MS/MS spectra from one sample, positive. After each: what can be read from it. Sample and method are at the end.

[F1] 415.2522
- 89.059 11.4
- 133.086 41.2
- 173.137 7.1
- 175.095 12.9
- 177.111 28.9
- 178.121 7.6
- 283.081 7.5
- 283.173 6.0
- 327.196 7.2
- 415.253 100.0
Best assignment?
C18H38O10, [M+H]+: Nonaethylene glycol or an isomer (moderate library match). OCCOCCOCCOCCOCCOCCOCCOCCOCCO. Compound class: Organic oxygen compounds / Organooxygen compounds. tR 2.6 min.
Fragment ions: 415.253: precursor; 283.173: C12H27O7+; 177.111: C8H17O4+; 175.095: C8H15O4+; 133.086: C6H13O3+; 89.059: C4H9O2+

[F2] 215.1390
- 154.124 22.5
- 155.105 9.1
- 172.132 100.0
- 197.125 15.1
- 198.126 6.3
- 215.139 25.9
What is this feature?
C10H19N2O3+; most likely C10H18N2O3 as [M+H]+. No structure assigned. (p = 0.98). tR 2.6 min.
Ranked candidates for C10H18N2O3 [M+H]+: Dethiobiotin, CC1NC(=O)NC1CCCCCC(=O)O: 25%; none of these: 75%
Fragment ions: 215.139: precursor; 172.132: C9H18NO2+ loss of HNCO; 155.105: C9H15O2+ loss of CH4N2O; 154.124: C9H16NO+ loss of CH3NO2

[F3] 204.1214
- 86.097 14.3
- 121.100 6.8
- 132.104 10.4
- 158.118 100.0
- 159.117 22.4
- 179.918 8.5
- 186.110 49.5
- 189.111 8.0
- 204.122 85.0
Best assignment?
Ion formula C9H18NO4+; adduct and structure open. Likely class: Carboxylic acids and derivatives. (p = 0.92). tR 2.6 min.
Fragment ions: 204.122: precursor; 158.118: C8H16NO2+ loss of CH2O2; 86.097: C5H12N+

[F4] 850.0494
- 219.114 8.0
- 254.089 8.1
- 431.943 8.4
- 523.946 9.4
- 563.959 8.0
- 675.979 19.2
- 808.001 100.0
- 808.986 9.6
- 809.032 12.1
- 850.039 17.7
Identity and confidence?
Unassigned. tR 2.7 min.

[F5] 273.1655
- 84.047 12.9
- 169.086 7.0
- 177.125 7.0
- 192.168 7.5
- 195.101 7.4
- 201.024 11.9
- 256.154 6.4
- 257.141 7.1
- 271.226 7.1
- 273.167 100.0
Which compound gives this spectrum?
No confident match or formula. tR 2.9 min.

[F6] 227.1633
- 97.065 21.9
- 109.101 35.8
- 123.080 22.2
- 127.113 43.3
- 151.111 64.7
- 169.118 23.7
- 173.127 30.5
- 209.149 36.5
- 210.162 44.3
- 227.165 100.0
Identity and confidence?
Ion formula C13H23O3+; adduct and structure open. (p = 0.97). tR 2.9 min.
Fragment ions: 227.165: precursor; 151.111: C10H15O+ loss of C3H8O2; 127.113: C8H15O+; 123.080: C8H11O+; 109.101: C8H13+; 97.065: C6H9O+

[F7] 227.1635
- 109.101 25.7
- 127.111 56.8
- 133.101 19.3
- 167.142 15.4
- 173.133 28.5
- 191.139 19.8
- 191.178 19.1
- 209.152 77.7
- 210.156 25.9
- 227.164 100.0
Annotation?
C13H23O3+; most likely C13H22O3 as [M+H]+. No structure assigned. (p = 0.94). tR 3.0 min.
Ranked candidates for C13H22O3 [M+H]+: 6,6-dimethyl-2,5,10-undecanetrione, CC(=O)CCCC(C)(C)C(=O)CCC(C)=O: 12%; none of these: 88%
Fragment ions: 227.164: precursor; 209.152: C13H21O2+ loss of H2O; 173.133: C13H17+ loss of 3 H2O; 167.142: C11H19O+ loss of C2H4O2; 133.101: C10H13+ loss of C3H10O3; 127.111: C8H15O+; 109.101: C8H13+

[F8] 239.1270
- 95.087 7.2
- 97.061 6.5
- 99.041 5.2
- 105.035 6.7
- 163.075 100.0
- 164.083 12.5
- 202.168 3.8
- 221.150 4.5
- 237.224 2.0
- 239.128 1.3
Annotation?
C13H19O4+; most likely C13H18O4 as [M+H]+. No structure assigned. Likely class: Benzene and substituted derivatives. (p = 0.97). tR 4.0 min.
Ranked candidates for C13H18O4 [M+H]+: 1-(2-hydroxypropoxy)propan-2-yl benzoate, CC(O)COCC(C)OC(=O)c1ccccc1: 30%; 3-(3-hydroxypropoxy)propyl benzoate, O=C(OCCCOCCCO)c1ccccc1: 12%; 2-(2-hydroxypropoxy)propyl benzoate, CC(O)COC(C)COC(=O)c1ccccc1: 6%; 1-(1-hydroxypropan-2-yloxy)propan-2-yl benzoate, CC(CO)OCC(C)OC(=O)c1ccccc1: 6%; 2-(1-hydroxypropan-2-yloxy)propyl benzoate, CC(CO)OC(C)COC(=O)c1ccccc1: 3%; none of these: 43%
Fragment ions: 239.128: precursor; 163.075: C10H11O2+ loss of C3H8O2; 95.087: C7H11+

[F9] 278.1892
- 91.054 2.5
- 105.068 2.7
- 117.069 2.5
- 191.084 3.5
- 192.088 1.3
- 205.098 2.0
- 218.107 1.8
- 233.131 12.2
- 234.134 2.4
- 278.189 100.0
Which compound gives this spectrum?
Ion formula C20H24N+; adduct and structure open. Likely class: Dibenzocycloheptenes. (p = 1.00). tR 4.1 min.
Fragment ions: 278.189: precursor; 233.131: C18H17+ loss of C2H7N; 191.084: C15H11+ loss of C5H13N; 117.069: C9H9+; 105.068: C8H9+; 91.054: C7H7+

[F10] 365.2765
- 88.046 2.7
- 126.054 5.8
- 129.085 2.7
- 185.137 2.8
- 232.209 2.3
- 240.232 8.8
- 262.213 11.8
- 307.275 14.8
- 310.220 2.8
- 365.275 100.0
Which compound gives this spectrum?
[M+Na]+ of C19H38N2O3: Lauramidopropyl betaine, CCCCCCCCCCCC(=O)NCCC[N+](C)(C)CC(=O)[O-], or an isomer much like it. Likely class: Carboxylic acids and derivatives. (p = 1.00). tR 4.6 min.
Ranked candidates for C19H38N2O3 [M+Na]+: Lauramidopropyl betaine, CCCCCCCCCCCC(=O)NCCC[N+](C)(C)CC(=O)[O-]: 100%; none of these: 0%
Fragment ions: 365.275: precursor; 307.275: C19H35N2O+ loss of H3NaO2; 262.213: C15H29NNaO+; 240.232: C15H30NO+; 126.054: C6H8NO2+

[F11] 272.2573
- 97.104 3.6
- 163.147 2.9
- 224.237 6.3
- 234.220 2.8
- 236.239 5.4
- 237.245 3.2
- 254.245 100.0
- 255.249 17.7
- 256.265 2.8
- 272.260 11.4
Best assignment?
C16H34NO2+; most likely C16H33NO2 as [M+H]+. No structure assigned. (p = 0.98). tR 5.0 min.
Fragment ions: 272.260: precursor; 254.245: C16H32NO+ loss of H2O; 236.239: C16H30N+ loss of 2 H2O; 224.237: C15H30N+ loss of CH4O2

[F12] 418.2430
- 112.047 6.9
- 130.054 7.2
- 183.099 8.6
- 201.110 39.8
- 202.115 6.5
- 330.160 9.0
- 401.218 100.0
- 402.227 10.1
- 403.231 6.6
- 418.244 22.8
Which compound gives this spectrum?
Ion formula C20H36NO8+; adduct and structure open. This ion alone may not settle the call. (p = 0.96). tR 5.0 min.
Fragment ions: 418.244: precursor; 401.218: C20H33O8+ loss of NH3

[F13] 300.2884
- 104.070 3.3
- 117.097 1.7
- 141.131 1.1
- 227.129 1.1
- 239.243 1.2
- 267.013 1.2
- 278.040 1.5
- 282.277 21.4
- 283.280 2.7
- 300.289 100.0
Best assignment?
C18H38NO2+; most likely C18H37NO2 as [M+H]+. No structure assigned. (p = 0.92). tR 5.5 min.
Fragment ions: 300.289: precursor; 282.277: C18H36NO+ loss of H2O; 104.070: C4H10NO2+

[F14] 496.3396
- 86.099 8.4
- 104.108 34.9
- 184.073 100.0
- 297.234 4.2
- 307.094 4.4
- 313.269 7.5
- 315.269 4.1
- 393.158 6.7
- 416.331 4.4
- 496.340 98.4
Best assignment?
Fragments are those of a lysophosphatidylcholine. Mass fits LPC 16:0, C24H50NO7P, as [M+H]+. tR 5.9 min.
Fragment ions: 496.340: precursor; 416.331: C23H47NO3P+ loss of CH4O4; 315.269: C22H35O+; 184.073: C5H15NO4P+; 104.108: C5H14NO+

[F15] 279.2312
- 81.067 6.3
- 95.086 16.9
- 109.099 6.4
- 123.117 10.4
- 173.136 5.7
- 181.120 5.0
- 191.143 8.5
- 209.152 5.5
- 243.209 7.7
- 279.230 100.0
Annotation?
Ion formula C18H31O2+; adduct and structure open. (p = 1.00). tR 5.9 min.
Fragment ions: 279.230: precursor; 243.209: C18H27+ loss of 2 H2O; 209.152: C13H21O2+ loss of C5H10; 191.143: C13H19O+ loss of C5H12O; 123.117: C9H15+; 95.086: C7H11+

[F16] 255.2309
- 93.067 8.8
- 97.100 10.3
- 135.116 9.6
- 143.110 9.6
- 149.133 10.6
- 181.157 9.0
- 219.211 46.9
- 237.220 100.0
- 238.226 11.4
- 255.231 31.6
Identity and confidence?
Ion formula C16H31O2+; adduct and structure open. (p = 1.00). tR 6.0 min.
Ranked candidates for C16H30O2 [M+H]+: 5-hexadecanolide, CCCCCCCCCCCC1CCCC(=O)O1: 18%; none of these: 82%
Fragment ions: 255.231: precursor; 237.220: C16H29O+ loss of H2O; 219.211: C16H27+ loss of 2 H2O; 181.157: C12H21O+ loss of C4H10O; 135.116: C10H15+; 97.100: C7H13+

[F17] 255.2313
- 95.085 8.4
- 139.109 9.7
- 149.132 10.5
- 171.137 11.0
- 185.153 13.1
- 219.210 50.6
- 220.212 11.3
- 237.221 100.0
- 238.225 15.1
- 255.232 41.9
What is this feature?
Ion formula C16H31O2+; adduct and structure open. (p = 1.00). tR 6.0 min.
Ranked candidates for C16H30O2 [M+H]+: 5-Dodecyldihydro-2(3H)-furanone, CCCCCCCCCCCCC1CCC(=O)O1: 4%; none of these: 96%
Fragment ions: 255.232: precursor; 237.221: C16H29O+ loss of H2O; 219.210: C16H27+ loss of 2 H2O; 185.153: C11H21O2+ loss of C5H10; 171.137: C10H19O2+ loss of C6H12; 95.085: C7H11+

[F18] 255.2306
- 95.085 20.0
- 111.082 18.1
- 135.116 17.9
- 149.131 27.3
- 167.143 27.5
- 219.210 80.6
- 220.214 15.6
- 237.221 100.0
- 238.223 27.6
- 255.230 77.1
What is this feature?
Ion formula C16H31O2+; adduct and structure open. (p = 1.00). tR 6.1 min.
Fragment ions: 255.230: precursor; 237.221: C16H29O+ loss of H2O; 219.210: C16H27+ loss of 2 H2O; 167.143: C11H19O+ loss of C5H12O; 135.116: C10H15+; 95.085: C7H11+

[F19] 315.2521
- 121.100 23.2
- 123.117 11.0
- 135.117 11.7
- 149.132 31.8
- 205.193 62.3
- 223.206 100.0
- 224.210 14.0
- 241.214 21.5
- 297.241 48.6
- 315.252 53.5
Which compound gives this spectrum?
C18H35O4+; most likely C18H34O4 as [M+H]+. No structure assigned. Likely class: Glycerolipids. (p = 0.93). tR 6.4 min.
Fragment ions: 315.252: precursor; 297.241: C18H33O3+ loss of H2O; 223.206: C15H27O+ loss of C3H8O3; 149.132: C11H17+; 135.117: C10H15+; 123.117: C9H15+; 121.100: C9H13+

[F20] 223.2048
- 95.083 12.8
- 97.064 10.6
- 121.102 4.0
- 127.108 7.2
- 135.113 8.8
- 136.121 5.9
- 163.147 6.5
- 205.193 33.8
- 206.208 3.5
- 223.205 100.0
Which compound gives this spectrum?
C15H27O+; most likely C15H26O as [M+H]+. No structure assigned. (p = 0.93). tR 6.5 min.
Fragment ions: 223.205: precursor; 205.193: C15H25+ loss of H2O; 163.147: C12H19+ loss of C3H8O; 121.102: C9H13+; 97.064: C6H9O+

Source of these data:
Species: Homo sapiens
Acquired on: maXis
Preparation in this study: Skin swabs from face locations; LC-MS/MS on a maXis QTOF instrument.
Treatment: Colgate facial cleanser
Time: day 14, 88 hours after use
Material: facial skin swab
Dataset: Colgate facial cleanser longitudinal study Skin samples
